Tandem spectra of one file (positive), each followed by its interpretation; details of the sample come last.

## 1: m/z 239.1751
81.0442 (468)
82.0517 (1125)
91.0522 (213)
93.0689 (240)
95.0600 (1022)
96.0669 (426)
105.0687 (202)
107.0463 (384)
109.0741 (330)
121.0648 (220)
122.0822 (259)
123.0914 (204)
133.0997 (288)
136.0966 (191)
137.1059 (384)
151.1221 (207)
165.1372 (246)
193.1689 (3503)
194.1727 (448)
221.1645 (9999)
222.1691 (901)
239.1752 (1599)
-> Ion C13H23N2O2+, likely [M+H]+ of C13H22N2O2; structure open. RT = 204 s.
Possible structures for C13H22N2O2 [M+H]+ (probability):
  10-(1H-imidazol-5-yl)decanoic acid, O=C(O)CCCCCCCCCc1cnc[nH]1 0.46
  none of these 0.54
Peaks:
  81.0442 C4H5N2+
  95.0600 C5H7N2+
  193.1689 C12H21N2+ (CH2O2 lost)
  221.1645 C13H21N2O+ (H2O lost)
  239.1752 C13H23N2O2+ (precursor)

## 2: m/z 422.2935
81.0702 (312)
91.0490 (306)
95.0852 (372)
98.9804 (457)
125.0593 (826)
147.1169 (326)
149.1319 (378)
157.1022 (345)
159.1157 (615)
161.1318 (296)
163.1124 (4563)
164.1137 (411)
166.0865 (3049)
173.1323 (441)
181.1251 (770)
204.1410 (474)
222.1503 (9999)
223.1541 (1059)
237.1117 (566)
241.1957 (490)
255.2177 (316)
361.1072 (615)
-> Ion formula C24H40NO5+; adduct and structure open. RT = 340 s.
Peaks:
  125.0593 C7H9O2+
  159.1157 C12H15+
  163.1124 C11H15O+
  166.0865 C9H12NO2+
  173.1323 C13H17+
  222.1503 C13H20NO2+
  237.1117 C13H17O4+
  241.1957 C18H25+

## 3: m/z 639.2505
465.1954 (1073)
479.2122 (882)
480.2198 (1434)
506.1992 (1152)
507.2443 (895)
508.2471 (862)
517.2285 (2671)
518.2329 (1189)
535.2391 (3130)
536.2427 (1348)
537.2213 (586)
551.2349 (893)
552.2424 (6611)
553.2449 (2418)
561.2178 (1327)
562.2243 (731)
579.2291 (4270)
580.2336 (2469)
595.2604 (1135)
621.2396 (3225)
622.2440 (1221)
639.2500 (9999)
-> Ion C35H35N4O8+, likely [M+H]+ of C35H34N4O8; structure open. Likely class: Tetrapyrroles and derivatives. RT = 438 s.
Peaks:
  506.1992 C32H28NO5+
  508.2471 C33H34NO4+
  561.2178 C31H33N2O8+ (C4H2N2 lost)
  639.2500 C35H35N4O8+ (precursor)

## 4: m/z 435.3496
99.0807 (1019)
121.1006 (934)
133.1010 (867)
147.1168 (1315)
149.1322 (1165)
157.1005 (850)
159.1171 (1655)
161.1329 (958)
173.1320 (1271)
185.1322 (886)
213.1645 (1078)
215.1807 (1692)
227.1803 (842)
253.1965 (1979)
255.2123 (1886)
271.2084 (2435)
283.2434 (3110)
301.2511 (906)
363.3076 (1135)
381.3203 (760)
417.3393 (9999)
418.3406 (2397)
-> Ion formula C27H47O4+; adduct and structure open. Likely class: Steroids and steroid derivatives. RT = 318 s.
Peaks:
  99.0807 C6H11O+
  121.1006 C9H13+
  133.1010 C10H13+
  147.1168 C11H15+
  149.1322 C11H17+
  157.1005 C12H13+
  159.1171 C12H15+
  161.1329 C12H17+
  173.1320 C13H17+
  185.1322 C14H17+
  213.1645 C16H21+
  215.1807 C16H23+
  227.1803 C17H23+
  301.2511 C21H33O+
  417.3393 C27H45O3+ (H2O lost)

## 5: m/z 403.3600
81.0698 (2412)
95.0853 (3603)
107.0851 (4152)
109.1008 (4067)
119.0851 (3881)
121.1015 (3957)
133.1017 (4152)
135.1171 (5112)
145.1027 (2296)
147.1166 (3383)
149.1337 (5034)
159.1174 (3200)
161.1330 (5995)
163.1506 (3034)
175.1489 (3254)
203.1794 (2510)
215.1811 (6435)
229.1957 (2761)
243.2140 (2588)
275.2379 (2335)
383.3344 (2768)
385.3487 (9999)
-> Ion formula C27H47O2+; adduct and structure open. Likely class: Steroids and steroid derivatives. RT = 435 s.
Possible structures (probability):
  CC(CO)CCCC(C)C1CCC2C3CCC4CC(O)CCC4(C)C3CC(O)C12C as [M+H-H2O]+ (in silico) 0.06
  26-hydroxycholesterol, CC(CO)CCCC(C)C1CCC2C3CC=C4CC(O)CCC4(C)C3CCC12C as [M+H]+ 0.04
  CC(CO)CCCC(C)C1CCC2C3CC(O)C4CC(O)CCC4(C)C3CCC12C as [M+H-H2O]+ 0.04
  none of these 0.86
Peaks:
  81.0698 C6H9+
  95.0853 C7H11+
  107.0851 C8H11+
  109.1008 C8H13+
  119.0851 C9H11+
  121.1015 C9H13+
  133.1017 C10H13+
  135.1171 C10H15+
  147.1166 C11H15+
  149.1337 C11H17+
  159.1174 C12H15+
  161.1330 C12H17+
  175.1489 C13H19+
  203.1794 C15H23+
  215.1811 C16H23+
  229.1957 C17H25+
  275.2379 C19H31O+
  385.3487 C27H45O+ (H2O lost)

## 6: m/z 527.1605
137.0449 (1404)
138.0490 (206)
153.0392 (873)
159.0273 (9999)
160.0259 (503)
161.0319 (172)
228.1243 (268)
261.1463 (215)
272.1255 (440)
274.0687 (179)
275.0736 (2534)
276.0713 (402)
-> Ion formula C20H24N8NaO8+; adduct and structure open. RT = 27 s.
Possible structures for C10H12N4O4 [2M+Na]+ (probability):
  Deoxyinosine, O=c1[nH]cnc2c1ncn2C1CC(O)C(CO)O1 0.30
  O=c1[nH]cnc2c1ncn2C1OC(CO)CC1O 0.03
  none of these 0.67

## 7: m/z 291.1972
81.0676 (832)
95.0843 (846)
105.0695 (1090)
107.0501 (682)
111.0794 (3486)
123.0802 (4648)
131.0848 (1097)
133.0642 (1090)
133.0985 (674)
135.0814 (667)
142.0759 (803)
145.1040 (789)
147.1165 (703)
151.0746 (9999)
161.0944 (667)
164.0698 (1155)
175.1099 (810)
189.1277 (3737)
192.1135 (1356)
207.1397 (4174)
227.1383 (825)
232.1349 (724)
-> Ion formula C18H27O3+; adduct and structure open. RT = 304 s.
Peaks:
  95.0843 C7H11+
  105.0695 C8H9+
  107.0501 C7H7O+
  111.0794 C7H11O+
  123.0802 C8H11O+
  131.0848 C10H11+
  133.0642 C9H9O+
  135.0814 C9H11O+
  147.1165 C11H15+
  151.0746 C9H11O2+
  161.0944 C11H13O+
  175.1099 C12H15O+
  189.1277 C13H17O+

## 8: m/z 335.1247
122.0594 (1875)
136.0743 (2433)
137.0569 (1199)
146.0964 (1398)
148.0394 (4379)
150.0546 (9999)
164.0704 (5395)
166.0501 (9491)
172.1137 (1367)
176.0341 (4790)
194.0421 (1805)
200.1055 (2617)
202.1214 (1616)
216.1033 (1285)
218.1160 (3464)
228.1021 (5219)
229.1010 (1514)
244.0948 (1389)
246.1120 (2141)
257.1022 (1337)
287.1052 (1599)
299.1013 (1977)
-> Ion formula C16H19N2O6+; adduct and structure open. RT = 228 s.
Peaks:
  122.0594 C7H8NO+
  136.0743 C8H10NO+
  137.0569 C3H9N2O4+
  146.0964 C10H12N+
  148.0394 C8H6NO2+
  150.0546 C8H8NO2+
  164.0704 C9H10NO2+
  166.0501 C8H8NO3+
  176.0341 C9H6NO3+
  194.0421 C9H8NO4+
  200.1055 C13H14NO+
  202.1214 C13H16NO+
  216.1033 C13H14NO2+
  218.1160 C13H16NO2+
  228.1021 C14H14NO2+
  244.0948 C14H14NO3+ (C2H5NO3 lost)
  246.1120 C14H16NO3+ (C2H3NO3 lost)
  257.1022 C12H17O6+ (C4H2N2 lost)
  299.1013 C16H15N2O4+ (2 H2O lost)

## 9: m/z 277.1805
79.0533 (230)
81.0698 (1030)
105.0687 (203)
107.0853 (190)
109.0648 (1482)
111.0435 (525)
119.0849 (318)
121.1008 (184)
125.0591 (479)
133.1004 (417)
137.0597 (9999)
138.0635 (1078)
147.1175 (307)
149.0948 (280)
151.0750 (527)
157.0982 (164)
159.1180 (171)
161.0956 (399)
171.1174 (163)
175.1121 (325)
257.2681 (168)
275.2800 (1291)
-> Ion formula C17H25O3+; adduct and structure open. RT = 314 s.
Peaks:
  81.0698 C6H9+
  109.0648 C7H9O+
  111.0435 C6H7O2+
  125.0591 C7H9O2+
  133.1004 C10H13+
  137.0597 C8H9O2+
  151.0750 C9H11O2+

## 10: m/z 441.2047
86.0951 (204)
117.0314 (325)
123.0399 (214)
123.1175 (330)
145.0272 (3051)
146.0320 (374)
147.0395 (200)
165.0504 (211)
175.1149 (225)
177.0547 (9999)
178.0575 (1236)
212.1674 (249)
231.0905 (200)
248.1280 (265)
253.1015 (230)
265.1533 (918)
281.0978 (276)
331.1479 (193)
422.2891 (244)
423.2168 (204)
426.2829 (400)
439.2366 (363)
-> [M+H]+ of C24H28N2O6: Diferuloyl putrescine, COc1cc(C=CC(=O)NCCCCNC(=O)C=Cc2ccc(O)c(OC)c2)ccc1O. Likely class: Cinnamic acids and derivatives. RT = 247 s.
Possible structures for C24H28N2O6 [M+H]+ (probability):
  Diferuloyl putrescine, COc1cc(C=CC(=O)NCCCCNC(=O)C=Cc2ccc(O)c(OC)c2)ccc1O 0.92
  none of these 0.08
Peaks:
  145.0272 C9H5O2+
  177.0547 C10H9O3+ feruloyl acylium
  265.1533 C14H21N2O3+

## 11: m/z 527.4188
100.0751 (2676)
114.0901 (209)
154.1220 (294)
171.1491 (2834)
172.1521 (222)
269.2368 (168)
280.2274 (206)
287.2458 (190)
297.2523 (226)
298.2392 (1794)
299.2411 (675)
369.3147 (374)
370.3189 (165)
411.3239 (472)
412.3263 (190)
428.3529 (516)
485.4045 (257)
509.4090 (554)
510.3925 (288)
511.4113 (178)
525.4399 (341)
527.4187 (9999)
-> Ion C28H55N4O5+, likely [M+H]+ of C28H54N4O5; structure open. Likely class: Fatty Acyls. RT = 263 s.
Peaks:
  100.0751 C5H10NO+
  114.0901 C6H12NO+
  154.1220 C9H16NO+
  171.1491 C9H19N2O+
  280.2274 C17H30NO2+
  297.2523 C17H33N2O2+
  298.2392 C17H32NO3+
  369.3147 C26H41O+
  485.4045 C26H53N4O4+ (C2H2O lost)
  509.4090 C28H53N4O4+ (H2O lost)
  510.3925 C28H52N3O5+ (NH3 lost)
  527.4187 C28H55N4O5+ (precursor)

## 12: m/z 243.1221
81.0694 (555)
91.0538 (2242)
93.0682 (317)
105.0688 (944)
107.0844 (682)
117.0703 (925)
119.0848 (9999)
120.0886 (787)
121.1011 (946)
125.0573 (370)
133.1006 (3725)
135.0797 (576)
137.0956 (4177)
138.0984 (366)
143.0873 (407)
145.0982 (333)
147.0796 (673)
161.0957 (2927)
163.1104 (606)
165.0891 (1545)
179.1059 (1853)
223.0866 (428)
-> Ion C12H19O5+, likely [M+H]+ of C12H18O5; structure open. RT = 185 s.
Peaks:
  81.0694 C6H9+
  91.0538 C7H7+
  105.0688 C8H9+
  107.0844 C8H11+
  117.0703 C9H9+
  119.0848 C9H11+
  121.1011 C9H13+
  133.1006 C10H13+
  135.0797 C9H11O+
  137.0956 C9H13O+
  147.0796 C10H11O+ (C2H8O4 lost)
  161.0957 C11H13O+ (CH6O4 lost)
  163.1104 C11H15O+ (CH4O4 lost)
  165.0891 C10H13O2+ (C2H6O3 lost)
  179.1059 C11H15O2+ (CH2O2 + H2O lost)

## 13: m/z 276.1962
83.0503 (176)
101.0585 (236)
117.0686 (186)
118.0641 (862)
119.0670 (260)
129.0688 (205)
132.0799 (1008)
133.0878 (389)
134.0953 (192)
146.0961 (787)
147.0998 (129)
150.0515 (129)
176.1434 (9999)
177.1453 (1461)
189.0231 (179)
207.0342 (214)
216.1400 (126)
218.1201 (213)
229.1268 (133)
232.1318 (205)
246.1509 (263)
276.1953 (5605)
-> Ion formula C17H26NO2+; adduct and structure open. RT = 232 s.
Peaks:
  118.0641 C8H8N+
  132.0799 C9H10N+
  146.0961 C10H12N+
  176.1434 C12H18N+
  276.1953 C17H26NO2+ (precursor)

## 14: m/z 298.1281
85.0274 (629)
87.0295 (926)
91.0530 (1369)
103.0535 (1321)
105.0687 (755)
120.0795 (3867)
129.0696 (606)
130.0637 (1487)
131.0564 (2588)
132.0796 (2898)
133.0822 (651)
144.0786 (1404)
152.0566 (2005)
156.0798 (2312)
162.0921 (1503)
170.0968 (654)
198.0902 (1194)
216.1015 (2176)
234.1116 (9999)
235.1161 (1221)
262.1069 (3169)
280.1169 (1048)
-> Ion C14H20NO6+, likely [M+H]+ of C14H19NO6; structure open. Likely class: Carboxylic acids and derivatives. RT = 35 s.
Possible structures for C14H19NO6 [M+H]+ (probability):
  O=C(O)C(Cc1ccccc1)NCC1(O)OCC(O)C1O 0.28
  O=CC(NC(Cc1ccccc1)C(=O)O)C(O)C(O)CO (in silico) 0.05
  O=C(O)C(Cc1ccccc1)N=CC(O)C(O)C(O)CO (in silico) 0.03
  none of these 0.64
Peaks:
  85.0274 C4H5O2+
  91.0530 C7H7+
  103.0535 C8H7+
  105.0687 C8H9+
  120.0795 C8H10N+
  129.0696 C10H9+
  130.0637 C9H8N+
  132.0796 C9H10N+
  144.0786 C10H10N+
  152.0566 C4H10NO5+
  156.0798 C11H10N+
  162.0921 C10H12NO+
  170.0968 C12H12N+
  198.0902 C13H12NO+
  216.1015 C13H14NO2+ (CH6O4 lost)
  234.1116 C13H16NO3+ (CH2O2 + H2O lost)
  262.1069 C14H16NO4+ (2 H2O lost)
  280.1169 C14H18NO5+ (H2O lost)

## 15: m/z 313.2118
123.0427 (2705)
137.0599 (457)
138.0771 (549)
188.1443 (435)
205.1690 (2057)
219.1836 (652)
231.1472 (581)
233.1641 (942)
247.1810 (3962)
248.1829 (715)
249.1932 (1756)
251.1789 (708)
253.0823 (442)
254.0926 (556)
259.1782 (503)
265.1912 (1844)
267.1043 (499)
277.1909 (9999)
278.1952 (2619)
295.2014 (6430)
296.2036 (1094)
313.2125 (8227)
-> Ion C16H29N2O4+, likely [M+H]+ of C16H28N2O4; structure open. RT = 199 s.
Possible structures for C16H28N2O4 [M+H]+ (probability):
  CCCCCCCCc1cn2c(n1)C(O)C(O)C(O)C2CO 0.17
  3-[3,5,6-tris(3-hydroxypropyl)pyrazin-2-yl]propan-1-ol, OCCCc1nc(CCCO)c(CCCO)nc1CCCO 0.08
  3-[3,5,6-tris(3-hydroxypropyl)pyridazin-4-yl]propan-1-ol, OCCCc1nnc(CCCO)c(CCCO)c1CCCO 0.04
  none of these 0.71
Peaks:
  123.0427 C7H7O2+
  137.0599 C8H9O2+
  138.0771 C4H12NO4+
  188.1443 C13H18N+
  205.1690 C13H21N2+
  219.1836 C14H23N2+ (C2H6O4 lost)
  231.1472 C14H19N2O+ (C2H10O3 lost)
  233.1641 C14H21N2O+ (C2H8O3 lost)
  247.1810 C15H23N2O+ (CH6O3 lost)
  249.1932 C15H25N2O+ (CH2O2 + H2O lost)
  259.1782 C16H23N2O+ (3 H2O lost)
  265.1912 C15H25N2O2+ (CH4O2 lost)
  277.1909 C16H25N2O2+ (2 H2O lost)
  295.2014 C16H27N2O3+ (H2O lost)
  313.2125 C16H29N2O4+ (precursor)

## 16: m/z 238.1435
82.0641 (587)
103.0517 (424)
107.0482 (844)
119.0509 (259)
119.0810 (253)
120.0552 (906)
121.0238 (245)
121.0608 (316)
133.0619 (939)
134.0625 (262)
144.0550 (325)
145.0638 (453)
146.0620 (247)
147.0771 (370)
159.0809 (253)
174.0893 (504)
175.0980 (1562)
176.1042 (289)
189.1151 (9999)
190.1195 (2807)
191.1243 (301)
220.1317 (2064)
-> Ion C13H20NO3+, likely [M+H]+ of C13H19NO3; structure open. RT = 29 s.
Peaks:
  82.0641 C5H8N+
  107.0482 C7H7O+
  145.0638 C10H9O+ (C3H11NO2 lost)
  174.0893 C11H12NO+ (C2H8O2 lost)
  220.1317 C13H18NO2+ (H2O lost)

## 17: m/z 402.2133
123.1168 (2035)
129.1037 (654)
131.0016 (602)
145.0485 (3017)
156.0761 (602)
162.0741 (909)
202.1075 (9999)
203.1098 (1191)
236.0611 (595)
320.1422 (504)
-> Ion C19H32NO8+, likely [M+H]+ of C19H31NO8; structure open. Likely class: Carboxylic acids and derivatives. RT = 152 s.
Possible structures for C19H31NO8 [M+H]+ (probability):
  CC1(C)CC(OC(=O)CCC(=O)O)CC(C)(C)N1CCOC(=O)CCC(=O)O (in silico) 0.22
  none of these 0.78
Peaks:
  123.1168 C9H15+
  145.0485 C6H9O4+
  162.0741 C6H12NO4+
  202.1075 C9H16NO4+

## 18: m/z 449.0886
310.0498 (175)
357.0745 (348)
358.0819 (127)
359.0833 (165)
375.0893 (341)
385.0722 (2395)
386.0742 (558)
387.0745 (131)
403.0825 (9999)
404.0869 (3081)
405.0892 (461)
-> Ion C24H17O9+, likely [M+H]+ of C24H16O9; structure open. RT = 243 s.
Possible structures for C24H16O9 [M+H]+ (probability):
  CC(C(=O)O)c1c(O)cc2c(c1C(=O)O)C1(OC(=O)c3ccccc31)c1ccc(O)cc1O2 0.04
  11-O-Demethyl-6-deoxypradinone I, Cc1cc2c(c(O)c1C(=O)O)-c1c(cc3c(c1O)C(=O)c1cc(O)cc(O)c1C3=O)CC2O 0.04
  CC(C(=O)O)c1ccc2c(c1C(=O)O)C(=O)OC21c2ccc(O)cc2Oc2cc(O)ccc21 0.04
  none of these 0.88
Peaks:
  385.0722 C23H13O6+ (CH2O2 + H2O lost)
  403.0825 C23H15O7+ (CH2O2 lost)

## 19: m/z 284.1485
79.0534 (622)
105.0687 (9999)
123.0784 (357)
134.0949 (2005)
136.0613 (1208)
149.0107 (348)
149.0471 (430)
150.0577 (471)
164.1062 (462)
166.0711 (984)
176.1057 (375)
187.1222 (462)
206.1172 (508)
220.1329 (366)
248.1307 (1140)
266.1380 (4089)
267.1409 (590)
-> Ion C14H22NO5+, likely [M+H]+ of C14H21NO5; structure open. RT = 46 s.
Possible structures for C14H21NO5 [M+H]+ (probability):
  3,4,5,6-tetrahydroxy-2-(2-phenylethylamino)hexanal, O=CC(NCCc1ccccc1)C(O)C(O)C(O)CO 0.14
  OCC1OC(O)(CNCCc2ccccc2)C(O)C1O (in silico) 0.05
  OC1COC(O)(CNCCc2ccccc2)C(O)C1O (in silico) 0.05
  OCC1(O)OC(CNCCc2ccccc2)C(O)C1O 0.03
  none of these 0.73
Peaks:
  79.0534 C6H7+
  105.0687 C8H9+
  134.0949 C9H12N+
  136.0613 C4H10NO4+
  164.1062 C10H14NO+
  166.0711 C5H12NO5+
  206.1172 C12H16NO2+ (C2H6O3 lost)
  266.1380 C14H20NO4+ (H2O lost)

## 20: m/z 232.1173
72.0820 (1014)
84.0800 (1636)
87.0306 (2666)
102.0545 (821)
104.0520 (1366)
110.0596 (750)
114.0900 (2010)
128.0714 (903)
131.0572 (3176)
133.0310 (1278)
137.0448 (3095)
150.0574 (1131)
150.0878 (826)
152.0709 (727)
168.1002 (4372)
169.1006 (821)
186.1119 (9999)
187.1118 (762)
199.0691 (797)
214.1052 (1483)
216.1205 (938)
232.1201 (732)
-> Ion formula C10H18NO5+; adduct and structure open. Likely class: Carboxylic acids and derivatives. RT = 20 s.
Possible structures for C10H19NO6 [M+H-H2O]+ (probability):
  CC(C)C(NCC(=O)C(O)C(O)CO)C(=O)O 0.14
  CC(C)C(NCC1(O)OCC(O)C1O)C(=O)O (in silico) 0.04
  none of these 0.82
Peaks:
  72.0820 C4H10N+
  84.0800 C5H10N+
  102.0545 C4H8NO2+
  110.0596 C6H8NO+
  114.0900 C6H12NO+
  128.0714 C6H10NO2+
  137.0448 C4H9O5+ (C6H9N lost)
  152.0709 C8H10NO2+ (C2H8O3 lost)
  168.1002 C9H14NO2+ (CH2O2 + H2O lost)
  186.1119 C9H16NO3+ (CH2O2 lost)
  214.1052 C10H16NO4+ (H2O lost)

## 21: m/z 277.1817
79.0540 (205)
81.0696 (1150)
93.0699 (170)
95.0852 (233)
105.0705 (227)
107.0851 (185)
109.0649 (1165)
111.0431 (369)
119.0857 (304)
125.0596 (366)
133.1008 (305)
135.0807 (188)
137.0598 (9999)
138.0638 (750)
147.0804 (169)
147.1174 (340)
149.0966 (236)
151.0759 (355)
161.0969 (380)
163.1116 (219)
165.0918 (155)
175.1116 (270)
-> Ion formula C17H25O3+; adduct and structure open. RT = 359 s.
Peaks:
  81.0696 C6H9+
  109.0649 C7H9O+
  137.0598 C8H9O2+

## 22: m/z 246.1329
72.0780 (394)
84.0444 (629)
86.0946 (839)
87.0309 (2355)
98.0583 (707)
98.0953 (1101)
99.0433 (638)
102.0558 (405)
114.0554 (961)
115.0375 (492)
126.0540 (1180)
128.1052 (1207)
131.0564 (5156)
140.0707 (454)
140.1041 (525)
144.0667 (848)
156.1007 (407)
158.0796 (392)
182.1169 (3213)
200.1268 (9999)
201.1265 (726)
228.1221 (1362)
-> Ion formula C11H20NO5+; adduct and structure open. Likely class: Carboxylic acids and derivatives. RT = 24 s.
Possible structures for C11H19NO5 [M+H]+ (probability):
  CC(C)CC(C(=O)O)N1CC(O)CC1C(=O)O 0.12
  none of these 0.88
Peaks:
  84.0444 C4H6NO+
  86.0946 C5H12N+
  98.0583 C5H8NO+
  98.0953 C6H12N+
  99.0433 C5H7O2+
  102.0558 C4H8NO2+
  114.0554 C5H8NO2+
  115.0375 C5H7O3+
  126.0540 C6H8NO2+
  128.1052 C7H14NO+
  140.0707 C7H10NO2+
  144.0667 C6H10NO3+
  156.1007 C8H14NO2+ (C3H6O3 lost)
  182.1169 C10H16NO2+ (CH2O2 + H2O lost)
  200.1268 C10H18NO3+ (CH2O2 lost)
  228.1221 C11H18NO4+ (H2O lost)

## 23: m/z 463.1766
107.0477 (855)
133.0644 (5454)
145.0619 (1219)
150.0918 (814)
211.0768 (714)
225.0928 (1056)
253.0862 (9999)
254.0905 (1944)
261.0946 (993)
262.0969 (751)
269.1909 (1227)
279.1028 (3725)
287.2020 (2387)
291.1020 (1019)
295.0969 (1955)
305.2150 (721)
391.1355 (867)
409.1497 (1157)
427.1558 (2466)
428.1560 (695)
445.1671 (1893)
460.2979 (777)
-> Ion formula C27H27O7+; adduct and structure open. RT = 270 s.
Peaks:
  107.0477 C7H7O+
  133.0644 C9H9O+
  211.0768 C14H11O2+
  253.0862 C16H13O3+
  261.0946 C11H17O7+
  279.1028 C18H15O3+
  291.1020 C19H15O3+
  295.0969 C18H15O4+
  391.1355 C27H19O3+ (H8O4 lost)
  427.1558 C27H23O5+ (2 H2O lost)
  445.1671 C27H25O6+ (H2O lost)

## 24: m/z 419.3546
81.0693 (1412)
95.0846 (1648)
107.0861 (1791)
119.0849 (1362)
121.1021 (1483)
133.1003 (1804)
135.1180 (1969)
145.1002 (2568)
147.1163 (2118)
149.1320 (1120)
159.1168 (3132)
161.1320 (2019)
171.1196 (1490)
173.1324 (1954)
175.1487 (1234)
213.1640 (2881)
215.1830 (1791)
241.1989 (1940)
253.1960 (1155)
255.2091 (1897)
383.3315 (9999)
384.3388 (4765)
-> Ion formula C27H47O3+; adduct and structure open. Likely class: Steroids and steroid derivatives. RT = 330 s.
Peaks:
  81.0693 C6H9+
  95.0846 C7H11+
  107.0861 C8H11+
  119.0849 C9H11+
  121.1021 C9H13+
  133.1003 C10H13+
  135.1180 C10H15+
  145.1002 C11H13+
  147.1163 C11H15+
  149.1320 C11H17+
  159.1168 C12H15+
  161.1320 C12H17+
  173.1324 C13H17+
  175.1487 C13H19+
  213.1640 C16H21+
  383.3315 C27H43O+ (2 H2O lost)

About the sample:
Organism or sample type: Ceratotherium simum simum
Mass spectrometer: maXis
Preparation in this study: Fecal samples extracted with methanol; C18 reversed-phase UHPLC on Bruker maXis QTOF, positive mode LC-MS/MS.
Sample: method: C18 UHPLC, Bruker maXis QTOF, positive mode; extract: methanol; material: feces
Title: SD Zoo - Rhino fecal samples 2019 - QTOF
Keywords: rhino, transition, fecal metabolome
